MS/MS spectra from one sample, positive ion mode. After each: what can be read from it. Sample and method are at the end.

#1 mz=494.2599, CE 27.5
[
- (55.0188,27)
- (55.0551,38)
- (57.0345,40) <C3H5O+>
- (61.0293,80) <C2H5O2+>
- (69.0343,132) <C4H5O+>
- (71.0498,38)
- (73.0291,35)
- (79.0552,76) <C6H7+>
- (81.0341,49) <C5H5O+>
- (81.0708,27)
- (84.0812,28)
- (85.0291,852) <C4H5O2+>
- (91.0394,38)
- (91.0548,191) <C7H7+>
- (93.0705,629) <C7H9+>
- (95.0496,50) <C6H7O+>
- (95.0860,69) <C7H11+>
- (97.0289,159) <C5H5O2+>
- (99.0446,42) <C5H7O2+>
- (105.0702,65) <C8H9+>
- (107.0860,999) <C8H11+>
- (109.0290,84) <C6H5O2+>
- (109.0653,42) <C7H9O+>
- (127.0392,220) <C6H7O3+>
- (135.1169,687) <C10H15+>
- (145.0496,597) <C6H9O4+>
- (163.0601,265) <C6H11O5+>
- (325.1115,73)
]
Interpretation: C22H40NO11+; most likely C22H36O11 as [M+NH4]+. No structure assigned. Class: Prenol lipids.

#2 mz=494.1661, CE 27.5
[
- (57.0344,66) <C3H5O+>
- (77.0391,20)
- (79.0550,88) <C6H7+>
- (85.0291,31)
- (95.0497,46) <C6H7O+>
- (105.0339,745) <C7H5O+>
- (123.0443,143) <C7H7O2+>
- (151.0750,28)
- (165.0912,27)
- (179.0703,999) <C10H11O3+>
- (283.0963,54) <C17H15O4+>
- (355.1023,35)
]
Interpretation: C23H28NO11+; most likely C23H24O11 as [M+NH4]+. No structure assigned. Class: Organooxygen compounds.

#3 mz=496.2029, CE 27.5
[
- (57.0342,23)
- (69.0343,113) <C4H5O+>
- (69.0706,24)
- (72.0452,61) <C3H6NO+>
- (73.0291,26)
- (85.0291,122) <C4H5O2+>
- (85.0656,37)
- (87.0448,63) <C4H7O2+>
- (90.0556,452) <C3H8NO2+>
- (95.0501,26)
- (97.0290,92) <C5H5O2+>
- (98.0241,68) <C4H4NO2+>
- (103.0758,30)
- (113.0600,23)
- (115.0394,133) <C5H7O3+>
- (116.0345,63) <C4H6NO3+>
- (121.1015,91) <C9H13+>
- (124.0760,68) <C7H10NO+>
- (127.0394,36)
- (133.0498,103) <C5H9O4+>
- (139.1118,33)
- (142.0866,35)
- (145.0491,33)
- (149.0963,94) <C10H13O+>
- (167.1069,137) <C10H15O2+>
- (184.0967,85) <C9H14NO3+>
- (202.1075,183) <C9H16NO4+>
- (220.1181,999) <C9H18NO5+>
]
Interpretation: The ion is C20H34NO13+.

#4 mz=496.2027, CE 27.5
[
- (69.0342,21)
- (69.0706,24)
- (72.0451,50) <C3H6NO+>
- (85.0290,51) <C4H5O2+>
- (85.0655,28)
- (90.0555,415) <C3H8NO2+>
- (95.0497,28)
- (98.0240,55) <C4H4NO2+>
- (103.0758,21)
- (116.0346,58) <C4H6NO3+>
- (124.0759,69) <C7H10NO+>
- (127.0390,23)
- (142.0863,37)
- (184.0968,91) <C9H14NO3+>
- (202.1073,156) <C9H16NO4+>
- (220.1179,999) <C9H18NO5+>
]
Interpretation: The ion is C20H34NO13+.

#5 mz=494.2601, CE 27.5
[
- (67.0550,150) <C5H7+>
- (69.0343,288) <C4H5O+>
- (69.0706,104) <C5H9+>
- (81.0341,184) <C5H5O+>
- (81.0705,172) <C6H9+>
- (85.0291,666) <C4H5O2+>
- (87.0083,260) <C3H3O3+>
- (93.0704,136) <C7H9+>
- (95.0861,277) <C7H11+>
- (97.0290,196) <C5H5O2+>
- (99.0445,100) <C5H7O2+>
- (105.0187,276) <C3H5O4+>
- (105.0702,130) <C8H9+>
- (107.0859,186) <C8H11+>
- (109.0289,151) <C6H5O2+>
- (109.1016,485) <C8H13+>
- (115.0391,115) <C5H7O3+>
- (119.0859,321) <C9H11+>
- (121.1014,183) <C9H13+>
- (127.0392,346) <C6H7O3+>
- (133.1014,269) <C10H13+>
- (135.1169,538) <C10H15+>
- (137.0957,100) <C9H13O+>
- (145.0494,172) <C6H9O4+>
- (151.1479,95) <C11H19+>
- (175.1482,350) <C13H19+>
- (193.1589,931) <C13H21O+>
- (211.1693,999) <C13H23O2+>
]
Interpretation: C22H40NO11+; most likely C22H36O11 as [M+NH4]+. No structure assigned.

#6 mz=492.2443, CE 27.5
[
- (69.0343,462) <C4H5O+>
- (81.0705,295) <C6H9+>
- (85.0291,803) <C4H5O2+>
- (93.0705,312) <C7H9+>
- (95.0860,227) <C7H11+>
- (97.0289,274) <C5H5O2+>
- (105.0188,254) <C3H5O4+>
- (105.0703,305) <C8H9+>
- (107.0860,545) <C8H11+>
- (109.1016,256) <C8H13+>
- (119.0860,338) <C9H11+>
- (121.1014,535) <C9H13+>
- (123.1170,690) <C9H15+>
- (127.0392,599) <C6H7O3+>
- (131.0859,248) <C10H11+>
- (133.1013,800) <C10H13+>
- (136.1122,723)
- (145.0496,274) <C6H9O4+>
- (147.1168,303) <C11H15+>
- (149.0961,226) <C10H13O+>
- (149.1329,263) <C11H17+>
- (151.1121,384) <C10H15O+>
- (167.1068,723) <C10H15O2+>
- (173.1328,659) <C13H17+>
- (175.1485,768) <C13H19+>
- (191.1430,612) <C13H19O+>
- (209.1534,538) <C13H21O2+>
- (227.1642,999) <C13H23O3+>
]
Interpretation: The ion is C22H38NO11+.

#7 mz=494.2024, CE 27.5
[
- (79.0549,35)
- (85.0291,52) <C4H5O2+>
- (103.0547,26)
- (105.0342,40) <C7H5O+>
- (105.0704,999) <C8H9+>
- (127.0399,42) <C6H7O3+>
- (137.0599,24)
- (151.0753,120) <C9H11O2+>
- (179.0705,50) <C10H11O3+>
- (229.1225,631) <C15H17O2+>
- (253.1216,63) <C17H17O2+>
- (271.1333,34)
- (295.1333,23)
- (337.1439,24)
]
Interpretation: C24H32NO10+; most likely C24H28O10 as [M+NH4]+. No structure assigned. Class: Stilbenes.

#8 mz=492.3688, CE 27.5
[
- (67.0552,61) <C5H7+>
- (79.0549,31)
- (81.0342,28)
- (81.0705,55) <C6H9+>
- (91.0547,39)
- (93.0705,57) <C7H9+>
- (95.0861,65) <C7H11+>
- (105.0703,55) <C8H9+>
- (107.0860,124) <C8H11+>
- (119.0859,114) <C9H11+>
- (121.1016,77) <C9H13+>
- (123.0807,33)
- (131.0858,29)
- (133.1016,90) <C10H13+>
- (145.1014,109) <C11H13+>
- (147.1166,43) <C11H15+>
- (149.0964,30)
- (159.1168,73) <C12H15+>
- (165.0910,27)
- (175.1482,42) <C13H19+>
- (187.1484,157) <C14H19+>
- (203.1434,105) <C14H19O+>
- (215.1431,180) <C15H19O+>
- (233.1537,624) <C15H21O2+>
- (343.2629,30)
- (355.2638,77)
- (373.2739,999) <C24H37O3+>
- (374.2785,55)
]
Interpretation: Best ion formula, uncertain: C29H50NO5+.

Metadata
Species named by the depositors: Stemona japonica
MS platform: Q Exactive
Dataset: Reference metabolome of Stemona japonica, several tissues, redundant spectra removed
